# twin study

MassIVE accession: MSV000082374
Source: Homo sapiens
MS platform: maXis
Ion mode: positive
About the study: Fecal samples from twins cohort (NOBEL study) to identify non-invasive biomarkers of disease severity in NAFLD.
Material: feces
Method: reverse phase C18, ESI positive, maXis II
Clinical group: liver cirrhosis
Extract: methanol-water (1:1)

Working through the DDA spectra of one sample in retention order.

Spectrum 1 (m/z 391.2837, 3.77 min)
145.100: 160 C11H13+,
215.194: 102,
221.158: 153,
247.165: 142,
309.254: 244,
327.264: 175,
329.277: 131,
337.254: 324 C24H33O+ loss of 3 H2O,
343.266: 120,
353.250: 230,
355.263: 999 C24H35O2+ loss of 2 H2O,
356.252: 215,
373.272: 718 C24H37O3+ loss of H2O,
391.288: 171
Best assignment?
The ion is C24H39O4+. Likely class: Steroids and steroid derivatives.

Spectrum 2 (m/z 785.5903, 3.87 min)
147.116: 52 C11H15+,
161.131: 68 C12H17+,
247.167: 71 C16H23O2+,
249.185: 43 C16H25O2+,
261.184: 45 C17H25O2+,
339.269: 60 C24H35O+,
357.279: 999 C24H37O2+,
358.281: 229,
375.292: 321,
376.293: 96
Which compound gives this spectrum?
The ion is C48H81O8+.
Candidates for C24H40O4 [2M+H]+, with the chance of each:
30% ChenoDeoxyCholic acid, CC(CCC(=O)O)C1CCC2C3C(O)CC4CC(O)CCC4(C)C3CCC12C
6% Hyodeoxycholic acid, CC(CCC(=O)O)C1CCC2C3CC(O)C4CC(O)CCC4(C)C3CCC12C
64% not listed

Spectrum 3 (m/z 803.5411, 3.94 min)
287.198: 72 C17H28NaO2+,
295.198: 84,
296.092: 82,
309.179: 98,
333.089: 72,
391.284: 143 C24H39O4+,
392.273: 77,
413.265: 999 C24H38NaO4+,
414.266: 255,
415.273: 112,
431.294: 72 C30H39O2+,
496.731: 89,
540.517: 89,
708.791: 72
Which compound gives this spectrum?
The ion is C48H76NaO8+. Likely class: Steroids and steroid derivatives.

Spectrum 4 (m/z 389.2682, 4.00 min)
86.062: 87,
115.097: 128,
132.064: 208,
135.079: 89 C9H11O+,
147.121: 100,
161.133: 102 C12H17+,
213.164: 96 C16H21+ loss of C8H16O4,
237.151: 109,
325.250: 556 C23H33O+ loss of CH2O2 + H2O,
326.259: 151 C23H34O+•,
353.250: 267,
371.256: 999 C24H35O3+ loss of H2O,
372.264: 171 C24H36O3+•,
387.325: 112
Best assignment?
The ion is C24H37O4+.
Candidates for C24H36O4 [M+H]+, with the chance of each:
16% 3,12-Diketocholanic acid, CC(CCC(=O)O)C1CCC2C3CCC4CC(=O)CCC4(C)C3CC(=O)C12C
6% 7,12-Dioxo-5beta-cholan-24-oic acid, CC(CCC(=O)O)C1CCC2C3C(=O)CC4CCCCC4(C)C3CC(=O)C12C
78% not listed

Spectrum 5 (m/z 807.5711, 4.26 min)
357.278: 64 C24H37O2+,
413.264: 999 C24H38NaO4+,
414.267: 229,
415.281: 793,
416.287: 189 C24H41NaO4+•,
417.298: 60,
433.290: 155,
608.427: 55
Best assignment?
The ion is C48H80NaO8+.

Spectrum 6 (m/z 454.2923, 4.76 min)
142.025: 40,
216.065: 42,
282.276: 96,
313.273: 999 C19H37O3+ loss of C2H8NO4P,
314.276: 176,
315.282: 40,
393.242: 108,
436.282: 57 C21H43NO6P+ loss of H2O,
454.291: 184 C21H45NO7P+ (precursor)
Best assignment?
[M+H]+ of LPE 16:0, C21H44NO7P (rule-based lipid annotation).

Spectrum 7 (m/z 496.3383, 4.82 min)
86.096: 95 C5H12N+,
104.105: 304,
124.999: 54 C2H6O4P+,
184.072: 570 C5H15NO4P+,
185.076: 70,
258.114: 26,
313.272: 27 C19H37O3+ loss of C5H14NO4P,
323.194: 24,
380.201: 32,
478.264: 28,
478.328: 37 C24H49NO6P+ loss of H2O,
494.355: 24,
496.340: 999 C24H51NO7P+ (precursor)
Annotation?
Level 3: LPC 16:0 | C24H50NO7P | [M+H]+.

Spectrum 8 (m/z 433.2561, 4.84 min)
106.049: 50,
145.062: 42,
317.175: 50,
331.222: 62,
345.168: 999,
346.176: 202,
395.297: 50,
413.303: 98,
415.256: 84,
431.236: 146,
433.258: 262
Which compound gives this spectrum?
Unknown.

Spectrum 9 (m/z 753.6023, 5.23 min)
95.085: 57 C7H11+,
109.100: 53,
121.100: 83 C9H13+,
135.117: 123 C10H15+,
149.132: 151 C11H17+,
163.148: 83 C12H19+,
177.163: 52 C13H21+,
195.138: 87 C12H19O2+,
209.154: 58 C13H21O2+,
249.185: 74 C16H25O2+,
323.273: 77 C24H35+,
341.283: 151 C24H37O+,
359.295: 999 C24H39O2+,
360.299: 248
Annotation?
The ion is C48H81O6+.

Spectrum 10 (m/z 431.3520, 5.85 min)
83.086: 39 C6H11+,
151.075: 783 C9H11O2+,
152.079: 56,
177.092: 62 C11H13O2+,
191.108: 79,
203.107: 85 C13H15O2+,
205.122: 73 C13H17O2+,
217.123: 45,
221.116: 227 C13H17O3+,
231.137: 70 C15H19O2+,
293.283: 42 C20H37O+ loss of C8H10O2,
413.342: 144 C28H45O2+ loss of H2O,
414.341: 45,
431.352: 999
Best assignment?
The ion is C28H47O3+.

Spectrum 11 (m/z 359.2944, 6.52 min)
81.067: 236,
93.069: 222 C7H9+,
95.085: 665 C7H11+,
121.100: 442,
135.116: 348 C10H15+,
147.116: 184 C11H15+,
149.132: 473 C11H17+,
163.146: 187,
177.161: 174,
221.154: 156 C14H21O2+ loss of C10H18,
323.275: 156 C24H35+ loss of 2 H2O,
341.284: 193 C24H37O+ loss of H2O,
357.276: 286,
359.295: 999 C24H39O2+ (precursor)
What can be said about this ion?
The ion is C24H39O2+.

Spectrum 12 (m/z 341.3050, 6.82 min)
81.069: 361 C6H9+,
83.086: 577 C6H11+,
95.085: 526 C7H11+,
97.101: 497 C7H13+,
109.099: 619,
111.115: 271,
123.118: 324,
125.129: 157,
179.178: 165 C13H23+ loss of C8H18O3,
263.274: 518 C19H35+ loss of C2H6O3,
281.284: 999 C19H37O+ loss of C2H4O2,
337.272: 165,
339.282: 444,
341.306: 313 C21H41O3+ (precursor)
What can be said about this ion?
The ion is C21H41O3+.
